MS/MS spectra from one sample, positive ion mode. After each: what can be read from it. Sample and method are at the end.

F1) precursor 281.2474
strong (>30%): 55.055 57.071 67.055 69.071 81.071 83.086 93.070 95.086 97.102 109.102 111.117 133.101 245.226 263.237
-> Ion formula C18H33O2+; adduct and structure open. Likely class: Fatty Acyls. (p = 1.00). CE 27.5.
Peak assignments: 55.055 C4H7+ | 57.071 C4H9+ | 67.055 C5H7+ | 69.071 C5H9+ | 81.071 C6H9+ | 83.086 C6H11+ | 93.070 C7H9+ | 95.086 C7H11+ | 97.102 C7H13+ | 109.102 C8H13+ | 111.117 C8H15+ | 133.101 C10H13+ | 245.226 C18H29+ loss of 2 H2O | 263.237 C18H31O+ loss of H2O

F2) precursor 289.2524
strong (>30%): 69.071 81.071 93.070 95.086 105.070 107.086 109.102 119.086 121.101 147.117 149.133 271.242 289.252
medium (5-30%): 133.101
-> Ion formula C20H33O+; adduct and structure open. (p = 1.00). CE 27.5.
Peak assignments: 69.071 C5H9+ | 81.071 C6H9+ | 93.070 C7H9+ | 95.086 C7H11+ | 105.070 C8H9+ | 107.086 C8H11+ | 109.102 C8H13+ | 119.086 C9H11+ | 121.101 C9H13+ | 133.101 C10H13+ | 147.117 C11H15+ | 149.133 C11H17+ | 271.242 C20H31+ loss of H2O | 289.252 C20H33O+ (precursor)

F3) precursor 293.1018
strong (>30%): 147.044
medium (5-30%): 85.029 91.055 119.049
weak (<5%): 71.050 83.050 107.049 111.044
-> Ion formula C15H17O6+; adduct and structure open. (p = 0.99). CE 27.5.
Peak assignments: 85.029 C4H5O2+ | 91.055 C7H7+ | 119.049 C8H7O+ | 147.044 C9H7O2+

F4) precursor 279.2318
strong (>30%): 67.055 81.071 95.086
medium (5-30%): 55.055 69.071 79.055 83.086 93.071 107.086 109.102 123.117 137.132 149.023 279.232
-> Ion formula C18H31O2+; adduct and structure open. Likely class: Fatty Acyls. (p = 1.00). CE 27.5.
Peak assignments: 55.055 C4H7+ | 67.055 C5H7+ | 69.071 C5H9+ | 79.055 C6H7+ | 81.071 C6H9+ | 83.086 C6H11+ | 93.071 C7H9+ | 95.086 C7H11+ | 107.086 C8H11+ | 109.102 C8H13+ | 123.117 C9H15+ | 137.132 C10H17+ | 279.232 C18H31O2+ (precursor)

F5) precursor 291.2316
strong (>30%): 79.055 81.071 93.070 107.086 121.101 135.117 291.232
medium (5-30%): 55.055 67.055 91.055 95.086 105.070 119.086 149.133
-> Ion formula C19H31O2+; adduct and structure open. Likely class: Fatty Acyls. (p = 1.00). CE 27.5.
Peak assignments: 55.055 C4H7+ | 67.055 C5H7+ | 79.055 C6H7+ | 81.071 C6H9+ | 91.055 C7H7+ | 93.070 C7H9+ | 95.086 C7H11+ | 105.070 C8H9+ | 107.086 C8H11+ | 119.086 C9H11+ | 121.101 C9H13+ | 135.117 C10H15+ | 149.133 C11H17+ | 291.232 C19H31O2+ (precursor)

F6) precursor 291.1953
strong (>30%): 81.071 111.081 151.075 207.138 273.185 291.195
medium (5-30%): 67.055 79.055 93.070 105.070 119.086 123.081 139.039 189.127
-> Ion formula C18H27O3+; adduct and structure open. (p = 0.99). CE 27.5.
Peak assignments: 67.055 C5H7+ | 79.055 C6H7+ | 81.071 C6H9+ | 93.070 C7H9+ | 105.070 C8H9+ | 111.081 C7H11O+ | 119.086 C9H11+ | 123.081 C8H11O+ | 139.039 C7H7O3+ | 151.075 C9H11O2+ | 189.127 C13H17O+ | 207.138 C13H19O2+ loss of C5H8O | 273.185 C18H25O2+ loss of H2O | 291.195 C18H27O3+ (precursor)

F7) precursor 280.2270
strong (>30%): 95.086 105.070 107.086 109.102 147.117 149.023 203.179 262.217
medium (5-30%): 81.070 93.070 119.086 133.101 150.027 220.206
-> Ion formula C17H30NO2+; adduct and structure open. (p = 1.00). CE 27.5.
Peak assignments: 81.070 C6H9+ | 93.070 C7H9+ | 95.086 C7H11+ | 105.070 C8H9+ | 107.086 C8H11+ | 109.102 C8H13+ | 119.086 C9H11+ | 133.101 C10H13+ | 147.117 C11H15+ | 203.179 C15H23+ loss of C2H7NO2 | 220.206 C15H26N+ loss of C2H4O2 | 262.217 C17H28NO+ loss of H2O

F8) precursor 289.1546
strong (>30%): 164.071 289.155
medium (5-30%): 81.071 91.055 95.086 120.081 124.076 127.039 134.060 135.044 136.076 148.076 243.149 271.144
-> Ion formula C16H21N2O3+; adduct and structure open. (p = 0.99). CE 27.5.
Peak assignments: 81.071 C6H9+ | 91.055 C7H7+ | 95.086 C7H11+ | 120.081 C8H10N+ | 124.076 C7H10NO+ | 127.039 C6H7O3+ | 134.060 C8H8NO+ | 135.044 C8H7O2+ | 136.076 C8H10NO+ | 148.076 C9H10NO+ | 164.071 C9H10NO2+ | 243.149 C15H19N2O+ loss of CH2O2 | 271.144 C16H19N2O2+ loss of H2O | 289.155 C16H21N2O3+ (precursor)

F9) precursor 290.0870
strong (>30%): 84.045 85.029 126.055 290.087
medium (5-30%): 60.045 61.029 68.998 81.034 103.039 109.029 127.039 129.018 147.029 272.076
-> Ion formula C11H16NO8+; adduct and structure open. (p = 0.98). CE 27.5.
Peak assignments: 60.045 C2H6NO+ | 61.029 C2H5O2+ | 68.998 C3HO2+ | 81.034 C5H5O+ | 84.045 C4H6NO+ | 85.029 C4H5O2+ | 103.039 C4H7O3+ | 109.029 C6H5O2+ | 126.055 C6H8NO2+ | 127.039 C6H7O3+ | 129.018 C5H5O4+ | 147.029 C5H7O5+ | 272.076 C11H14NO7+ loss of H2O | 290.087 C11H16NO8+ (precursor)

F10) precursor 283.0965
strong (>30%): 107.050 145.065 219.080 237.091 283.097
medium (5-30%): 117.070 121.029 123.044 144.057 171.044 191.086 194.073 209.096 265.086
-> Ion formula C17H15O4+; adduct and structure open. (p = 1.00). CE 27.5.
Peak assignments: 107.050 C7H7O+ | 117.070 C9H9+ | 121.029 C7H5O2+ | 123.044 C7H7O2+ | 144.057 C10H8O+• | 145.065 C10H9O+ | 171.044 C11H7O2+ | 191.086 C15H11+ loss of C2H4O4 | 194.073 C14H10O+• | 209.096 C15H13O+ loss of C2H2O3 | 219.080 C16H11O+ loss of CH2O2 + H2O | 237.091 C16H13O2+ loss of CH2O2 | 265.086 C17H13O3+ loss of H2O | 283.097 C17H15O4+ (precursor)

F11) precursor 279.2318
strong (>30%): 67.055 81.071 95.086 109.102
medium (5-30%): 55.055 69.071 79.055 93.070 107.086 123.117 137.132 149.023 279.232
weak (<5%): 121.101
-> Ion formula C18H31O2+; adduct and structure open. Likely class: Fatty Acyls. (p = 1.00). CE 27.5.
Peak assignments: 55.055 C4H7+ | 67.055 C5H7+ | 69.071 C5H9+ | 79.055 C6H7+ | 81.071 C6H9+ | 93.070 C7H9+ | 95.086 C7H11+ | 107.086 C8H11+ | 109.102 C8H13+ | 121.101 C9H13+ | 123.117 C9H15+ | 137.132 C10H17+ | 279.232 C18H31O2+ (precursor)

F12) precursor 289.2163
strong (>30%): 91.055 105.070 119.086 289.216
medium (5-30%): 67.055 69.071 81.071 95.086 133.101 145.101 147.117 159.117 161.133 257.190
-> Ion formula C19H29O2+; adduct and structure open. (p = 1.00). CE 27.5.
Peak assignments: 67.055 C5H7+ | 69.071 C5H9+ | 81.071 C6H9+ | 91.055 C7H7+ | 95.086 C7H11+ | 105.070 C8H9+ | 119.086 C9H11+ | 133.101 C10H13+ | 145.101 C11H13+ | 147.117 C11H15+ | 159.117 C12H15+ | 161.133 C12H17+ | 257.190 C18H25O+ loss of CH4O | 289.216 C19H29O2+ (precursor)

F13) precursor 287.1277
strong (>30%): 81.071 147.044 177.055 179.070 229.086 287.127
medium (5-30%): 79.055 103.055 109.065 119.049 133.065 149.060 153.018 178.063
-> Ion formula C17H19O4+; adduct and structure open. (p = 0.99). CE 27.5.
Peak assignments: 79.055 C6H7+ | 81.071 C6H9+ | 103.055 C8H7+ | 109.065 C7H9O+ | 119.049 C8H7O+ | 133.065 C9H9O+ | 147.044 C9H7O2+ | 149.060 C9H9O2+ | 153.018 C7H5O4+ | 177.055 C10H9O3+ | 178.063 C10H10O3+• | 179.070 C10H11O3+ | 229.086 C14H13O3+ loss of C3H6O | 287.127 C17H19O4+ (precursor)

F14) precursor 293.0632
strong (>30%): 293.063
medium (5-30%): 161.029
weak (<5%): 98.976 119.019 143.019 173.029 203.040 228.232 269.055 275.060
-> Unknown. CE 27.5.

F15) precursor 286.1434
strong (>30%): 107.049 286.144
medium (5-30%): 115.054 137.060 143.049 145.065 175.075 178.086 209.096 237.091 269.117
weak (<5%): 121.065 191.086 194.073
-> Neutral formula C17H19NO3 ([M+H]+); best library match Coclaurine, SMILES c1cc(CC2NCCc3cc(OC)c(O)cc32)ccc1O. CE 27.5.
Peak assignments: 107.049 C7H7O+ hydroxybenzyl | 115.054 C9H7+ | 121.065 C8H9O+ | 137.060 C8H9O2+ | 143.049 C10H7O+ | 145.065 C10H9O+ | 175.075 C11H11O2+ | 178.086 C10H12NO2+ (*C1NCCc2cc(OC)c(O)cc21) | 191.086 C15H11+ loss of C2H9NO3 | 209.096 C15H13O+ loss of C2H7NO2 | 237.091 C16H13O2+ loss of CH7NO | 269.117 C17H17O3+ loss of NH3 | 286.144 C17H20NO3+ (precursor)

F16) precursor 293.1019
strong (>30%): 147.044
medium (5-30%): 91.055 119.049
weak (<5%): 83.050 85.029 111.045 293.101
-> Ion formula C15H17O6+; adduct and structure open. (p = 0.99). CE 27.5.
Peak assignments: 91.055 C7H7+ | 119.049 C8H7O+ | 147.044 C9H7O2+ | 293.101 C15H17O6+ (precursor)

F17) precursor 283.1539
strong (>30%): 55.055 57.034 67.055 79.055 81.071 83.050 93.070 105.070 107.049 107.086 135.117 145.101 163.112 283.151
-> Tentative: 1,5,9-trihydroxy-5,7,7-trimethyl-4,5a,6,8,8a,9-hexahydro-1H-azuleno[5,6-c]furan-3-one (C15H22O5, [M+H]+), CC1(C)CC2C(O)C3=C(CC(C)(O)C2C1)C(=O)OC3O, or a close isomer. CE 27.5.
Peak assignments: 55.055 C4H7+ | 57.034 C3H5O+ | 67.055 C5H7+ | 79.055 C6H7+ | 81.071 C6H9+ | 83.050 C5H7O+ | 93.070 C7H9+ | 105.070 C8H9+ | 107.049 C7H7O+ | 107.086 C8H11+ | 145.101 C11H13+ | 283.151 C15H23O5+ (precursor)

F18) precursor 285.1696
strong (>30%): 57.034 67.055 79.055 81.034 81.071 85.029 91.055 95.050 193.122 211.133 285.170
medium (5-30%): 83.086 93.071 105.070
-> Likely formula C15H24O5 ([M+H]+, ion C15H25O5+). (p = 0.73). CE 27.5.
Peak assignments: 57.034 C3H5O+ | 67.055 C5H7+ | 79.055 C6H7+ | 81.034 C5H5O+ | 81.071 C6H9+ | 83.086 C6H11+ | 85.029 C4H5O2+ | 91.055 C7H7+ | 93.071 C7H9+ | 95.050 C6H7O+ | 105.070 C8H9+ | 193.122 C12H17O2+ loss of C3H8O3 | 211.133 C12H19O3+ loss of C3H6O2 | 285.170 C15H25O5+ (precursor)
Ranked candidates for C15H24O5 [M+H]+: O=C(CCCCCCCc1ccco1)OCC(O)CO (in silico), p=11% | CCC=CCC1C(=O)CCC1CC(=O)OCC(O)CO, p=10% | other, p=79%

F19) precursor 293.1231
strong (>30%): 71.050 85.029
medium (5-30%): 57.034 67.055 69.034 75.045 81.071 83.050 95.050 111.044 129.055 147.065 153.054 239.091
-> Ion formula C12H21O8+; adduct and structure open. (p = 1.00). CE 27.5.
Peak assignments: 57.034 C3H5O+ | 67.055 C5H7+ | 69.034 C4H5O+ | 71.050 C4H7O+ | 75.045 C3H7O2+ | 81.071 C6H9+ | 83.050 C5H7O+ | 85.029 C4H5O2+ | 95.050 C6H7O+ | 111.044 C6H7O2+ | 129.055 C6H9O3+ | 147.065 C6H11O4+ | 153.054 C8H9O3+ | 239.091 C12H15O5+ loss of 3 H2O

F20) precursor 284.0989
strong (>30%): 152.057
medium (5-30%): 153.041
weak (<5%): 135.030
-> Likely formula C10H13N5O5 ([M+H]+, ion C10H14N5O5+). Likely class: Purine nucleosides. (p = 1.00). CE 27.5.
Peak assignments: 152.057 C5H6N5O+ | 153.041 C5H5N4O2+
Ranked candidates for C10H13N5O5 [M+H]+: Guanosine, Nc1nc2c(ncn2C2OC(CO)C(O)C2O)c(=O)[nH]1, p=43% | other, p=57%

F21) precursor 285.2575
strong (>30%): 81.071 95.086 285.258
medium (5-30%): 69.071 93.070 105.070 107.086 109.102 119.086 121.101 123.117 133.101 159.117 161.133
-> Ion formula C21H33+; adduct and structure open. (p = 1.00). CE 27.5.
Peak assignments: 69.071 C5H9+ | 81.071 C6H9+ | 93.070 C7H9+ | 95.086 C7H11+ | 105.070 C8H9+ | 107.086 C8H11+ | 109.102 C8H13+ | 119.086 C9H11+ | 121.101 C9H13+ | 123.117 C9H15+ | 133.101 C10H13+ | 159.117 C12H15+ | 161.133 C12H17+ | 285.258 C21H33+ (precursor)
Ranked candidates: pregnanediol, CC(O)C1CCC2C3CCC4CC(O)CCC4(C)C3CCC12C as [M+H-2H2O]+, p=30% | C=C1CCC(=CC=C2CCCC3(C)C(C)CCC23)CC1C as [M+H]+, p=6% | bolasterone m, CC1CC2CC(O)CCC2(C)C2CCC3(C)C(CCC3(C)O)C12 as [M+H-2H2O]+, p=3% | other, p=61%

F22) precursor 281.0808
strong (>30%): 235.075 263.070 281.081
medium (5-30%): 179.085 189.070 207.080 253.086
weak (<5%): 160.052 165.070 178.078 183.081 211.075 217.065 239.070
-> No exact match. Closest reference: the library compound, C=C1COc2c1c(O)c(O)c1c2ccc2c(C)cccc21 ([M+H]+ 279.1016), shifted by +1.9793 (+O -CH2). So [M+H]+ of C17H12O4. The scaffold is a hypothesis. CE 27.5.
Peak assignments: 165.070 C13H9+ | 179.085 C14H11+ | 183.081 C13H11O+ loss of C4H2O3 | 189.070 C15H9+ loss of C2H4O4 | 207.080 C15H11O+ loss of C2H2O3 | 211.075 C14H11O2+ loss of C3H2O2 | 217.065 C16H9O+ loss of CH2O2 + H2O | 235.075 C16H11O2+ loss of CH2O2 | 239.070 C15H11O3+ loss of C2H2O | 253.086 C16H13O3+ loss of CO | 263.070 C17H11O3+ loss of H2O | 281.081 C17H13O4+ (precursor)

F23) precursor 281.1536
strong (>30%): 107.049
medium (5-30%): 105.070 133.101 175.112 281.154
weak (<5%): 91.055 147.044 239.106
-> Ion formula C19H21O2+; adduct and structure open. (p = 1.00). CE 27.5.
Peak assignments: 105.070 C8H9+ | 107.049 C7H7O+ | 133.101 C10H13+ | 147.044 C9H7O2+ | 175.112 C12H15O+ | 281.154 C19H21O2+ (precursor)

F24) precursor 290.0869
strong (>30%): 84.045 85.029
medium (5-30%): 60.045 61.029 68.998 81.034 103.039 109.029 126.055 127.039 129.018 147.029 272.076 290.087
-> Ion formula C11H16NO8+; adduct and structure open. (p = 0.98). CE 27.5.
Peak assignments: 60.045 C2H6NO+ | 61.029 C2H5O2+ | 68.998 C3HO2+ | 81.034 C5H5O+ | 84.045 C4H6NO+ | 85.029 C4H5O2+ | 103.039 C4H7O3+ | 109.029 C6H5O2+ | 126.055 C6H8NO2+ | 127.039 C6H7O3+ | 129.018 C5H5O4+ | 147.029 C5H7O5+ | 272.076 C11H14NO7+ loss of H2O | 290.087 C11H16NO8+ (precursor)

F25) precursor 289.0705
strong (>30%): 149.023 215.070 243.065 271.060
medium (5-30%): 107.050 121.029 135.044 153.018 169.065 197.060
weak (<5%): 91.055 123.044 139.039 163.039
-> Dihydrokaempferol, C15H12O6, [M+H]+, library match (level 2). SMILES O=C1c2c(O)cc(O)cc2OC(c2ccc(O)cc2)C1O Ambiguous: Maesopsin (O=C1c2c(O)cc(O)cc2OC1(O)Cc1ccc(O)cc1) fits too. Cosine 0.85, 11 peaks. CE 27.5.
Peak assignments: 107.050 C7H7O+ | 121.029 C7H5O2+ | 135.044 C8H7O2+ | 149.023 C8H5O3+ | 153.018 C7H5O4+ | 197.060 C13H9O2+ loss of C2H4O4 | 215.070 C13H11O3+ loss of C2H2O3 | 243.065 C14H11O4+ loss of CH2O2 | 271.060 C15H11O5+ loss of H2O

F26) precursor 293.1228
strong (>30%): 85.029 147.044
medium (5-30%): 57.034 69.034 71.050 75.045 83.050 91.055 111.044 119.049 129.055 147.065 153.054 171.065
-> Ion formula C12H21O8+; adduct and structure open. (p = 1.00). CE 27.5.
Peak assignments: 57.034 C3H5O+ | 69.034 C4H5O+ | 71.050 C4H7O+ | 75.045 C3H7O2+ | 83.050 C5H7O+ | 85.029 C4H5O2+ | 91.055 C7H7+ | 111.044 C6H7O2+ | 119.049 C8H7O+ | 129.055 C6H9O3+ | 147.044 C9H7O2+ | 147.065 C6H11O4+ | 153.054 C8H9O3+ | 171.065 C8H11O4+

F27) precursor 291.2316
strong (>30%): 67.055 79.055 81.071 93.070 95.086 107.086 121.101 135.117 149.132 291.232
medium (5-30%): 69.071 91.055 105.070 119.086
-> Ion formula C19H31O2+; adduct and structure open. (p = 1.00). CE 27.5.
Peak assignments: 67.055 C5H7+ | 69.071 C5H9+ | 79.055 C6H7+ | 81.071 C6H9+ | 91.055 C7H7+ | 93.070 C7H9+ | 95.086 C7H11+ | 105.070 C8H9+ | 107.086 C8H11+ | 119.086 C9H11+ | 121.101 C9H13+ | 135.117 C10H15+ | 149.132 C11H17+ | 291.232 C19H31O2+ (precursor)

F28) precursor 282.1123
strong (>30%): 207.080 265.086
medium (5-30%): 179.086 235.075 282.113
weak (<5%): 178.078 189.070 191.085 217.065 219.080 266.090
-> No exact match. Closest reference: Anonaine, c1ccc2c(c1)CC1NCCc3cc4c(c-2c31)OCO4 ([M+H]+ 266.1176), shifted by +15.9949 (+O). That gives C17H15NO3 ([M+H]+). Probably an extra oxygen (hydroxylated or oxidized form); the site is not known. The scaffold is a hypothesis. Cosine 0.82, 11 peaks. CE 27.5.
Peak assignments: 189.070 C15H9+ loss of C2H7NO3 | 191.085 C15H11+ loss of C2H5NO3 | 207.080 C15H11O+ loss of C2H5NO2 | 217.065 C16H9O+ loss of CH7NO2 | 219.080 C16H11O+ loss of CH5NO2 | 235.075 C16H11O2+ loss of CH5NO | 265.086 C17H13O3+ loss of NH3 | 282.113 C17H16NO3+ (precursor)

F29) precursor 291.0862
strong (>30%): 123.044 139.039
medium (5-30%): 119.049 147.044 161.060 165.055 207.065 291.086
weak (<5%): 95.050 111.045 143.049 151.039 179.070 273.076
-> C15H14O6, seen as [M+H]+. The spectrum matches epicatechin, Oc1cc(O)c2c(c1)OC(c1ccc(O)c(O)c1)C(O)C2 (MSI level 2). Ambiguous: 3`,4,4`,5,7-Pentahydroxyflavan (Oc1cc(O)c2c(c1)OC(c1ccc(O)c(O)c1)CC2O) fits too. CE 27.5.
Peak assignments: 95.050 C6H7O+ | 111.045 C6H7O2+ | 119.049 C8H7O+ | 123.044 C7H7O2+ | 139.039 C7H7O3+ | 143.049 C10H7O+ | 147.044 C9H7O2+ | 151.039 C8H7O3+ | 161.060 C10H9O2+ | 165.055 C9H9O3+ | 179.070 C10H11O3+ | 207.065 C11H11O4+ loss of C4H4O2 | 273.076 C15H13O5+ loss of H2O | 291.086 C15H15O6+ (precursor)

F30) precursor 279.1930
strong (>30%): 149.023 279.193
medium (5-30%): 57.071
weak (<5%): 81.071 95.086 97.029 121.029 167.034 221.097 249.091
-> No confident match or formula. CE 27.5.

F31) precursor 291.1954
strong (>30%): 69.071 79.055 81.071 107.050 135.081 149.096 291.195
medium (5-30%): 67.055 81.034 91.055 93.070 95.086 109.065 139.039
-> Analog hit: FA 18:3;O2 | [M+H-H2O]+ | delta -2.0157 | -H2. Ion formula C18H27O3+. The scaffold is a hypothesis. CE 27.5.
Peak assignments: 67.055 C5H7+ | 69.071 C5H9+ | 79.055 C6H7+ | 81.034 C5H5O+ | 81.071 C6H9+ | 91.055 C7H7+ | 93.070 C7H9+ | 95.086 C7H11+ | 107.050 C7H7O+ | 109.065 C7H9O+ | 135.081 C9H11O+ | 149.096 C10H13O+ | 291.195 C18H27O3+ (precursor)

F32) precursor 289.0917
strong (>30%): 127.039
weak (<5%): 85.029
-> Ion formula C12H17O8+; adduct and structure open. (p = 1.00). CE 27.5.
Peak assignments: 85.029 C4H5O2+ | 127.039 C6H7O3+

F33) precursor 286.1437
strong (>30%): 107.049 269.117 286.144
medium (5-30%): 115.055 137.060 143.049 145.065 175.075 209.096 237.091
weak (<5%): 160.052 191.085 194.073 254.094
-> [M+H]+ of Coclaurine (C17H19NO3); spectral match. COc1cc2c(cc1O)C(Cc1ccc(O)cc1)NCC2. CE 27.5.
Peak assignments: 107.049 C7H7O+ hydroxybenzyl | 115.055 C9H7+ | 137.060 C8H9O2+ | 143.049 C10H7O+ | 145.065 C10H9O+ | 175.075 C11H11O2+ | 191.085 C15H11+ loss of C2H9NO3 | 209.096 C15H13O+ loss of C2H7NO2 | 237.091 C16H13O2+ loss of CH7NO | 269.117 C17H17O3+ loss of NH3 | 286.144 C17H20NO3+ (precursor)

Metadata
Source given for the study: Michelia maudiae
MS platform: Q Exactive
Dataset: Reference metabolome of Michelia maudiae, several tissues, redundant spectra removed
